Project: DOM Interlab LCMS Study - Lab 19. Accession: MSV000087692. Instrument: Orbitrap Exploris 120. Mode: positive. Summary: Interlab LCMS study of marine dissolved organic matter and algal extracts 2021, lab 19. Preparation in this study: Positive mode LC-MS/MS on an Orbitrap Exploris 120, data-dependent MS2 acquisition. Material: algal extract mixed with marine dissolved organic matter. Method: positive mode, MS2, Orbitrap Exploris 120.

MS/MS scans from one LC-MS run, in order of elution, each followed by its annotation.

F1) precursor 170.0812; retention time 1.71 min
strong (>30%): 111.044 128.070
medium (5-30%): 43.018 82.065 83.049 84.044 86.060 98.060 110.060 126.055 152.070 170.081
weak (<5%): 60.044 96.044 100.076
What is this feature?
Ion formula C8H12NO3+; adduct and structure open. May be an in-source fragment.
Peaks: 170.081: precursor; 152.070: C8H10NO2+; 128.070: C6H10NO2+; 126.055: C6H8NO2+; 111.044: C6H7O2+; 110.060: C6H8NO+; 98.060: C5H8NO+; 86.060: C4H8NO+; 84.044: C4H6NO+; 83.049: C5H7O+; 82.065: C5H8N+; 60.044: C2H6NO+; 43.018: C2H3O+

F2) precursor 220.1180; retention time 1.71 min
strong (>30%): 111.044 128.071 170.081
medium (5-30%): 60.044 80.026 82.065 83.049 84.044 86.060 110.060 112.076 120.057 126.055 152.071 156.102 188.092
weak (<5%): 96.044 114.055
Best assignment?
C9H18NO5+; most likely C9H17NO5 as [M+H]+. No structure assigned. Class: Organooxygen compounds.
Peaks: 188.092: C8H14NO4+; 170.081: C8H12NO3+; 156.102: C8H14NO2+; 152.071: C8H10NO2+; 128.071: C6H10NO2+; 126.055: C6H8NO2+; 120.057: C8H8O+•; 114.055: C5H8NO2+; 112.076: C6H10NO+; 111.044: C6H7O2+; 110.060: C6H8NO+; 96.044: C5H6NO+; 86.060: C4H8NO+; 84.044: C4H6NO+; 83.049: C5H7O+; 82.065: C5H8N+; 60.044: C2H6NO+

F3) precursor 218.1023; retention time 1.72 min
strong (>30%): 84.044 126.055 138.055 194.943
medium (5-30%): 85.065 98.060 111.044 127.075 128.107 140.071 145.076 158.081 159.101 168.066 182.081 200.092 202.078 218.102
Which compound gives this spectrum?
Ion formula C9H16NO5+; adduct and structure open.
Chance of each structure: COCC1OC(O)C(NC(C)=O)C(O)C1O as [M+H-H2O]+: 8%; COC1C(O)C(CO)OC(O)C1NC(C)=O as [M+H-H2O]+: 4%; COC1C(CO)OC(O)C(NC(C)=O)C1O as [M+H-H2O]+: 4%; COC1C2COC(O2)C(NC(C)=O)C1O as [M+H]+: 4%; something else: 80%
Peaks: 218.102: precursor; 200.092: C9H14NO4+; 182.081: C9H12NO3+; 168.066: C8H10NO3+; 159.101: C8H15O3+; 158.081: C7H12NO3+; 140.071: C7H10NO2+; 138.055: C7H8NO2+; 128.107: C7H14NO+; 127.075: C7H11O2+; 126.055: C6H8NO2+; 111.044: C6H7O2+; 98.060: C5H8NO+; 85.065: C5H9O+; 84.044: C4H6NO+

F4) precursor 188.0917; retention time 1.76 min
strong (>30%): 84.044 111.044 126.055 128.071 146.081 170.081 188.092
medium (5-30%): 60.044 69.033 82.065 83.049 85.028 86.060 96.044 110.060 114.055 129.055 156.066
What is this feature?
Ion formula C8H14NO4+; adduct and structure open. Class: Organooxygen compounds. May be an in-source fragment.
Peaks: 188.092: precursor; 170.081: C8H12NO3+; 156.066: C7H10NO3+; 146.081: C6H12NO3+; 129.055: C6H9O3+; 128.071: C6H10NO2+; 126.055: C6H8NO2+; 114.055: C5H8NO2+; 111.044: C6H7O2+; 110.060: C6H8NO+; 96.044: C5H6NO+; 86.060: C4H8NO+; 85.028: C4H5O2+; 84.044: C4H6NO+; 83.049: C5H7O+; 82.065: C5H8N+; 69.033: C4H5O+; 60.044: C2H6NO+

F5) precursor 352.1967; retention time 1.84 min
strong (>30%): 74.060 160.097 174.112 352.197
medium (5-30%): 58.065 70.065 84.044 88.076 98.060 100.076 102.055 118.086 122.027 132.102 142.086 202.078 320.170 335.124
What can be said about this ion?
C15H30NO8+; most likely C15H29NO8 as [M+H]+. No structure assigned. Class: Organooxygen compounds.
Peaks: 352.197: precursor; 320.170: C14H26NO7+; 174.112: C8H16NO3+; 160.097: C7H14NO3+; 142.086: C7H12NO2+; 132.102: C6H14NO2+; 118.086: C5H12NO2+; 102.055: C4H8NO2+; 100.076: C5H10NO+; 98.060: C5H8NO+; 88.076: C4H10NO+; 84.044: C4H6NO+; 74.060: C3H8NO+; 70.065: C4H8N+; 58.065: C3H8N+

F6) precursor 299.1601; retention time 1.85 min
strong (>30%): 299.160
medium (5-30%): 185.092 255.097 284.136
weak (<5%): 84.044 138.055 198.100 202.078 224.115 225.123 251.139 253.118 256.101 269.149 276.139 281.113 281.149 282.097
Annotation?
Ion formula C14H23N2O5+; adduct and structure open.
Peaks: 299.160: precursor; 284.136: C13H20N2O5+•; 281.149: C14H21N2O4+; 269.149: C13H21N2O4+; 255.097: C11H15N2O5+; 253.118: C12H17N2O4+; 251.139: C13H19N2O3+; 225.123: C11H17N2O3+; 224.115: C11H16N2O3+•; 185.092: C8H13N2O3+; 138.055: C7H8NO2+; 84.044: C4H6NO+

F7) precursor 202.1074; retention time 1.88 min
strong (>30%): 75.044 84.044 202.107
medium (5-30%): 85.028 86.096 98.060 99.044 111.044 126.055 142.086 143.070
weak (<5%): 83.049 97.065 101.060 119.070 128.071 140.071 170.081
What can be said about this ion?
Ion formula C9H16NO4+; adduct and structure open.
Peaks: 202.107: precursor; 170.081: C8H12NO3+; 143.070: C7H11O3+; 142.086: C7H12NO2+; 140.071: C7H10NO2+; 128.071: C6H10NO2+; 126.055: C6H8NO2+; 119.070: C5H11O3+; 111.044: C6H7O2+; 101.060: C5H9O2+; 99.044: C5H7O2+; 98.060: C5H8NO+; 97.065: C6H9O+; 86.096: C5H12N+; 85.028: C4H5O2+; 84.044: C4H6NO+; 83.049: C5H7O+; 75.044: C3H7O2+

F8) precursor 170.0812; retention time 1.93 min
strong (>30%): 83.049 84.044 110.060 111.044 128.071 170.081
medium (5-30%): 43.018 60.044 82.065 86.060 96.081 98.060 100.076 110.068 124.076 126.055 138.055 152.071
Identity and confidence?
Ion formula C8H12NO3+; adduct and structure open. May be an in-source fragment.
Peaks: 170.081: precursor; 152.071: C8H10NO2+; 138.055: C7H8NO2+; 128.071: C6H10NO2+; 126.055: C6H8NO2+; 124.076: C7H10NO+; 111.044: C6H7O2+; 110.060: C6H8NO+; 100.076: C5H10NO+; 98.060: C5H8NO+; 96.081: C6H10N+; 86.060: C4H8NO+; 84.044: C4H6NO+; 83.049: C5H7O+; 82.065: C5H8N+; 60.044: C2H6NO+; 43.018: C2H3O+

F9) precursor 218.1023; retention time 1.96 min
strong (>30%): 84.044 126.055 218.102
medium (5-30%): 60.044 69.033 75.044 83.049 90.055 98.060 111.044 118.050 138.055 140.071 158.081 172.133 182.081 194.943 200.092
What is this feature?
Ion formula C9H16NO5+; adduct and structure open.
Peaks: 218.102: precursor; 200.092: C9H14NO4+; 182.081: C9H12NO3+; 158.081: C7H12NO3+; 140.071: C7H10NO2+; 138.055: C7H8NO2+; 126.055: C6H8NO2+; 118.050: C4H8NO3+; 111.044: C6H7O2+; 98.060: C5H8NO+; 90.055: C3H8NO2+; 84.044: C4H6NO+; 83.049: C5H7O+; 75.044: C3H7O2+; 69.033: C4H5O+; 60.044: C2H6NO+

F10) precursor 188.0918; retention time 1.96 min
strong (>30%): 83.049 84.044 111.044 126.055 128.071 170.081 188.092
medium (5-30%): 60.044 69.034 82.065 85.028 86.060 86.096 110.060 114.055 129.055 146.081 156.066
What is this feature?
Ion formula C8H14NO4+; adduct and structure open. Class: Organooxygen compounds. May be an in-source fragment.
Peaks: 188.092: precursor; 170.081: C8H12NO3+; 156.066: C7H10NO3+; 146.081: C6H12NO3+; 129.055: C6H9O3+; 128.071: C6H10NO2+; 126.055: C6H8NO2+; 114.055: C5H8NO2+; 111.044: C6H7O2+; 110.060: C6H8NO+; 86.096: C5H12N+; 86.060: C4H8NO+; 85.028: C4H5O2+; 84.044: C4H6NO+; 83.049: C5H7O+; 82.065: C5H8N+; 69.034: C4H5O+; 60.044: C2H6NO+

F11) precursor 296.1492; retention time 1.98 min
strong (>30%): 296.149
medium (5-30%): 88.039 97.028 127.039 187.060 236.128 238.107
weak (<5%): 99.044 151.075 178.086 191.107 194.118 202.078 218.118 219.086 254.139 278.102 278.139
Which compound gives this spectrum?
Ion formula C15H22NO5+; adduct and structure open.
Peaks: 296.149: precursor; 278.139: C15H20NO4+; 254.139: C13H20NO4+; 238.107: C12H16NO4+; 236.128: C13H18NO3+; 218.118: C13H16NO2+; 194.118: C11H16NO2+; 191.107: C12H15O2+; 187.060: C8H11O5+; 178.086: C10H12NO2+; 151.075: C9H11O2+; 127.039: C6H7O3+; 99.044: C5H7O2+; 97.028: C5H5O2+; 88.039: C3H6NO2+

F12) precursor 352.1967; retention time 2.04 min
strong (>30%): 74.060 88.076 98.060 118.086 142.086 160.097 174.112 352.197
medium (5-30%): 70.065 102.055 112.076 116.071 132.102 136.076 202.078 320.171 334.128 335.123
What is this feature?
C15H30NO8+; most likely C15H29NO8 as [M+H]+. No structure assigned.
Peaks: 352.197: precursor; 320.171: C14H26NO7+; 174.112: C8H16NO3+; 160.097: C7H14NO3+; 142.086: C7H12NO2+; 136.076: C8H10NO+; 132.102: C6H14NO2+; 118.086: C5H12NO2+; 116.071: C5H10NO2+; 112.076: C6H10NO+; 102.055: C4H8NO2+; 98.060: C5H8NO+; 88.076: C4H10NO+; 74.060: C3H8NO+; 70.065: C4H8N+

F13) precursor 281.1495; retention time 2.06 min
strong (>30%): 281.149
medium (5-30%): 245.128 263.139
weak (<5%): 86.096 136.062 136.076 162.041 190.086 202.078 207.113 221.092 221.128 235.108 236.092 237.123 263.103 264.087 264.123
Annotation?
Ion formula C14H21N2O4+; adduct and structure open.
Chance of each structure for C14H20N2O4 [M+H]+: NCCCC(NC(Cc1ccccc1)C(=O)O)C(=O)O: 16%; 2,5-bis(propylamino)terephthalic acid, CCCNc1cc(C(=O)O)c(NCCC)cc1C(=O)O: 9%; something else: 75%
Peaks: 281.149: precursor; 264.123: C14H18NO4+; 263.139: C14H19N2O3+; 245.128: C14H17N2O2+; 237.123: C12H17N2O3+; 235.108: C12H15N2O3+; 221.128: C12H17N2O2+; 221.092: C11H13N2O3+; 207.113: C11H15N2O2+; 136.076: C8H10NO+; 86.096: C5H12N+

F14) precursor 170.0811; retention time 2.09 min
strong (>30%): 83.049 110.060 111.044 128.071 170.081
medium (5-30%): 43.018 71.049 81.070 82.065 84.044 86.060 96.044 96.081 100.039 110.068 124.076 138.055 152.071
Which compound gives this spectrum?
Ion formula C8H12NO3+; adduct and structure open.
Peaks: 170.081: precursor; 152.071: C8H10NO2+; 138.055: C7H8NO2+; 128.071: C6H10NO2+; 124.076: C7H10NO+; 111.044: C6H7O2+; 110.060: C6H8NO+; 100.039: C4H6NO2+; 96.081: C6H10N+; 96.044: C5H6NO+; 86.060: C4H8NO+; 84.044: C4H6NO+; 83.049: C5H7O+; 82.065: C5H8N+; 81.070: C6H9+; 71.049: C4H7O+; 43.018: C2H3O+

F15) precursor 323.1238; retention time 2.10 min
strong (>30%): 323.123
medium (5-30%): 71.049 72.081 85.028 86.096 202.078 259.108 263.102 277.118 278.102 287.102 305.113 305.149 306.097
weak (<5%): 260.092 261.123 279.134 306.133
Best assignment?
Ion formula C15H19N2O6+; adduct and structure open.
Peaks: 323.123: precursor; 306.097: C15H16NO6+; 305.113: C15H17N2O5+; 287.102: C15H15N2O4+; 279.134: C14H19N2O4+; 278.102: C14H16NO5+; 277.118: C14H17N2O4+; 263.102: C13H15N2O4+; 261.123: C14H17N2O3+; 260.092: C14H14NO4+; 259.108: C14H15N2O3+; 86.096: C5H12N+; 85.028: C4H5O2+; 72.081: C4H10N+; 71.049: C4H7O+

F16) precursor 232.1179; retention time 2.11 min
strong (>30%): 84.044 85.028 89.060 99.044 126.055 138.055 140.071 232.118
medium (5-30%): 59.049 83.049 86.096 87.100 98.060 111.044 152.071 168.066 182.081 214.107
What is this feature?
Ion formula C10H18NO5+; adduct and structure open.
Peaks: 232.118: precursor; 214.107: C10H16NO4+; 182.081: C9H12NO3+; 168.066: C8H10NO3+; 152.071: C8H10NO2+; 140.071: C7H10NO2+; 138.055: C7H8NO2+; 126.055: C6H8NO2+; 111.044: C6H7O2+; 99.044: C5H7O2+; 98.060: C5H8NO+; 89.060: C4H9O2+; 86.096: C5H12N+; 85.028: C4H5O2+; 84.044: C4H6NO+; 83.049: C5H7O+; 59.049: C3H7O+

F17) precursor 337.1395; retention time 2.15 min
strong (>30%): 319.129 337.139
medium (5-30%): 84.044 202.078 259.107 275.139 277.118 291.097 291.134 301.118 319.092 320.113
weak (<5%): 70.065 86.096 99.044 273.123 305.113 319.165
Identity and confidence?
Ion formula C16H21N2O6+; adduct and structure open.
Peaks: 337.139: precursor; 320.113: C16H18NO6+; 319.129: C16H19N2O5+; 305.113: C15H17N2O5+; 301.118: C16H17N2O4+; 291.134: C15H19N2O4+; 291.097: C14H15N2O5+; 277.118: C14H17N2O4+; 275.139: C15H19N2O3+; 273.123: C15H17N2O3+; 259.107: C14H15N2O3+; 99.044: C5H7O2+; 86.096: C5H12N+; 84.044: C4H6NO+; 70.065: C4H8N+

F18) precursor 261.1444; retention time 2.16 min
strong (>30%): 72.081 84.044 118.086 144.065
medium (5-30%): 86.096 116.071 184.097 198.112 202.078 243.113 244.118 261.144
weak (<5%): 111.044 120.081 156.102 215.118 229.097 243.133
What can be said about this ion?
C11H21N2O5+; most likely C11H20N2O5 as [M+H]+. No structure assigned. Class: Carboxylic acids and derivatives.
Chance of each structure for C11H20N2O5 [M+H]+: COC(=O)C(N)CCC(=O)NC(C(=O)O)C(C)C (in silico): 12%; something else: 88%
Peaks: 261.144: precursor; 244.118: C11H18NO5+; 198.112: C10H16NO3+; 184.097: C9H14NO3+; 156.102: C8H14NO2+; 144.065: C6H10NO3+; 118.086: C5H12NO2+; 116.071: C5H10NO2+; 86.096: C5H12N+; 84.044: C4H6NO+; 72.081: C4H10N+

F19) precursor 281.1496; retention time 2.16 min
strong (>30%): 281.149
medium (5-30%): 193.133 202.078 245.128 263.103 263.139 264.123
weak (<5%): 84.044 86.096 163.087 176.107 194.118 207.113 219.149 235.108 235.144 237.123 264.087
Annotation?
Ion formula C14H21N2O4+; adduct and structure open.
Peaks: 281.149: precursor; 264.123: C14H18NO4+; 263.139: C14H19N2O3+; 245.128: C14H17N2O2+; 237.123: C12H17N2O3+; 235.144: C13H19N2O2+; 235.108: C12H15N2O3+; 219.149: C13H19N2O+; 207.113: C11H15N2O2+; 194.118: C11H16NO2+; 193.133: C11H17N2O+; 176.107: C11H14NO+; 163.087: C9H11N2O+; 86.096: C5H12N+; 84.044: C4H6NO+

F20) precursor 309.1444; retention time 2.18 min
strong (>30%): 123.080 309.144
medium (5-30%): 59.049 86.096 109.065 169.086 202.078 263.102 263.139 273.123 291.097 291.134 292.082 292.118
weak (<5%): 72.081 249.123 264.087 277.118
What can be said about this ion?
Ion formula C15H21N2O5+; adduct and structure open.
Peaks: 309.144: precursor; 292.118: C15H18NO5+; 291.134: C15H19N2O4+; 277.118: C14H17N2O4+; 273.123: C15H17N2O3+; 264.087: C13H14NO5+; 263.139: C14H19N2O3+; 263.102: C13H15N2O4+; 249.123: C13H17N2O3+; 169.086: C9H13O3+; 109.065: C7H9O+; 86.096: C5H12N+; 72.081: C4H10N+; 59.049: C3H7O+

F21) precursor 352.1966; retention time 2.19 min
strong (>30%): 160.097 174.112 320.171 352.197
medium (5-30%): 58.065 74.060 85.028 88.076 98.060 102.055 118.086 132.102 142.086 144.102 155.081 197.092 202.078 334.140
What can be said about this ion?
Ion formula C15H30NO8+; adduct and structure open. Class: Organooxygen compounds.
Peaks: 352.197: precursor; 320.171: C14H26NO7+; 174.112: C8H16NO3+; 160.097: C7H14NO3+; 144.102: C7H14NO2+; 142.086: C7H12NO2+; 132.102: C6H14NO2+; 118.086: C5H12NO2+; 102.055: C4H8NO2+; 98.060: C5H8NO+; 88.076: C4H10NO+; 85.028: C4H5O2+; 74.060: C3H8NO+; 58.065: C3H8N+

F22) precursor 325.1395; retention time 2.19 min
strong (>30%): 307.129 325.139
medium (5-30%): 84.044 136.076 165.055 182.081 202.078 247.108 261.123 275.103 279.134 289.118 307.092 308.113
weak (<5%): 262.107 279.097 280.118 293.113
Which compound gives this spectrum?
C15H21N2O6+; most likely C15H20N2O6 as [M+H]+. No structure assigned. Class: Carboxylic acids and derivatives.
Peaks: 325.139: precursor; 308.113: C15H18NO6+; 307.129: C15H19N2O5+; 293.113: C14H17N2O5+; 289.118: C15H17N2O4+; 280.118: C14H18NO5+; 279.134: C14H19N2O4+; 279.097: C13H15N2O5+; 275.103: C14H15N2O4+; 262.107: C14H16NO4+; 261.123: C14H17N2O3+; 247.108: C13H15N2O3+; 182.081: C9H12NO3+; 165.055: C9H9O3+; 136.076: C8H10NO+; 84.044: C4H6NO+

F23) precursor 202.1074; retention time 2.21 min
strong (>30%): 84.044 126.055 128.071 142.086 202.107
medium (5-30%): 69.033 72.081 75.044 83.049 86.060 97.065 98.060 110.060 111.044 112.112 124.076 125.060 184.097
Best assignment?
Ion formula C9H16NO4+; adduct and structure open.
Peaks: 202.107: precursor; 184.097: C9H14NO3+; 142.086: C7H12NO2+; 128.071: C6H10NO2+; 126.055: C6H8NO2+; 125.060: C7H9O2+; 124.076: C7H10NO+; 112.112: C7H14N+; 111.044: C6H7O2+; 110.060: C6H8NO+; 98.060: C5H8NO+; 97.065: C6H9O+; 86.060: C4H8NO+; 84.044: C4H6NO+; 83.049: C5H7O+; 75.044: C3H7O2+; 72.081: C4H10N+; 69.033: C4H5O+

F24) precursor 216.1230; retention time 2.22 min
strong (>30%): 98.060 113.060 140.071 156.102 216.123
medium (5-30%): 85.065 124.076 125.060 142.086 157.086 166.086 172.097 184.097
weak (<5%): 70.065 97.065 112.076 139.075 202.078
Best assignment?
Ion formula C10H18NO4+; adduct and structure open.
Peaks: 216.123: precursor; 184.097: C9H14NO3+; 172.097: C8H14NO3+; 166.086: C9H12NO2+; 157.086: C8H13O3+; 156.102: C8H14NO2+; 142.086: C7H12NO2+; 140.071: C7H10NO2+; 139.075: C8H11O2+; 125.060: C7H9O2+; 124.076: C7H10NO+; 113.060: C6H9O2+; 112.076: C6H10NO+; 98.060: C5H8NO+; 97.065: C6H9O+; 85.065: C5H9O+; 70.065: C4H8N+

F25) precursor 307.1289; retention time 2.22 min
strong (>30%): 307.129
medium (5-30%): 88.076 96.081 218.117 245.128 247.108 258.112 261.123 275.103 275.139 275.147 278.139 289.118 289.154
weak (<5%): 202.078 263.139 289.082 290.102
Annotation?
Ion formula C15H19N2O5+; adduct and structure open.
Peaks: 307.129: precursor; 290.102: C15H16NO5+; 289.118: C15H17N2O4+; 275.103: C14H15N2O4+; 263.139: C14H19N2O3+; 261.123: C14H17N2O3+; 247.108: C13H15N2O3+; 245.128: C14H17N2O2+; 218.117: C13H16NO2+; 96.081: C6H10N+; 88.076: C4H10NO+

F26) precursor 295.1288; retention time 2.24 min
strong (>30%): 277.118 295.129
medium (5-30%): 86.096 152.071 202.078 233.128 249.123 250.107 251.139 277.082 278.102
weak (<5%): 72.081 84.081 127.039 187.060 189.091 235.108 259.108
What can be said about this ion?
Ion formula C14H19N2O5+; adduct and structure open.
Peaks: 295.129: precursor; 278.102: C14H16NO5+; 277.118: C14H17N2O4+; 259.108: C14H15N2O3+; 251.139: C13H19N2O3+; 250.107: C13H16NO4+; 249.123: C13H17N2O3+; 235.108: C12H15N2O3+; 233.128: C13H17N2O2+; 189.091: C12H13O2+; 187.060: C8H11O5+; 152.071: C8H10NO2+; 127.039: C6H7O3+; 86.096: C5H12N+; 84.081: C5H10N+; 72.081: C4H10N+

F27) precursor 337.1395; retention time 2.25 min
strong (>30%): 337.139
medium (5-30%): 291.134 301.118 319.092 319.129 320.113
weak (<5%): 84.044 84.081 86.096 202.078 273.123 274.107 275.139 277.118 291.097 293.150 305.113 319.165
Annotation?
Ion formula C16H21N2O6+; adduct and structure open.
Peaks: 337.139: precursor; 320.113: C16H18NO6+; 319.129: C16H19N2O5+; 305.113: C15H17N2O5+; 301.118: C16H17N2O4+; 293.150: C15H21N2O4+; 291.134: C15H19N2O4+; 291.097: C14H15N2O5+; 277.118: C14H17N2O4+; 275.139: C15H19N2O3+; 274.107: C15H16NO4+; 273.123: C15H17N2O3+; 86.096: C5H12N+; 84.081: C5H10N+; 84.044: C4H6NO+

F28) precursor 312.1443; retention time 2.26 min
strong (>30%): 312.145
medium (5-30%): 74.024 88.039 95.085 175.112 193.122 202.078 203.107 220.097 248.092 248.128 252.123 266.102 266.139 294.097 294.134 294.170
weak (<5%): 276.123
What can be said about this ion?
C15H22NO6+; most likely C15H21NO6 as [M+H]+. No structure assigned.
Chance of each structure for C15H21NO6 [M+H]+: Domoic acid, CC(=CC=CC(C)C(=O)O)C1CNC(C(=O)O)C1CC(=O)O: 28%; something else: 72%
Peaks: 312.145: precursor; 294.134: C15H20NO5+; 276.123: C15H18NO4+; 266.139: C14H20NO4+; 266.102: C13H16NO5+; 252.123: C13H18NO4+; 248.128: C14H18NO3+; 248.092: C13H14NO4+; 220.097: C12H14NO3+; 203.107: C13H15O2+; 193.122: C12H17O2+; 175.112: C12H15O+; 95.085: C7H11+; 88.039: C3H6NO2+; 74.024: C2H4NO2+

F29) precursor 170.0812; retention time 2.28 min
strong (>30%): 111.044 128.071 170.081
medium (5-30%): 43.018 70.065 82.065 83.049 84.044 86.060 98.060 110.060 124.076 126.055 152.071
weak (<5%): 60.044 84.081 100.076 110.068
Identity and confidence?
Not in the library, but it fragments like 2-Acetamidophenol (CC(=O)Nc1ccccc1O) offset by +18.0106 = +H2O. Ion formula C8H12NO3+. The formula is firmer than the structure.
Peaks: 170.081: precursor; 152.071: C8H10NO2+; 128.071: C6H10NO2+; 111.044: C6H7O2+; 110.060: C6H8NO+; 100.076: C5H10NO+; 98.060: C5H8NO+; 83.049: C5H7O+; 82.065: C5H8N+
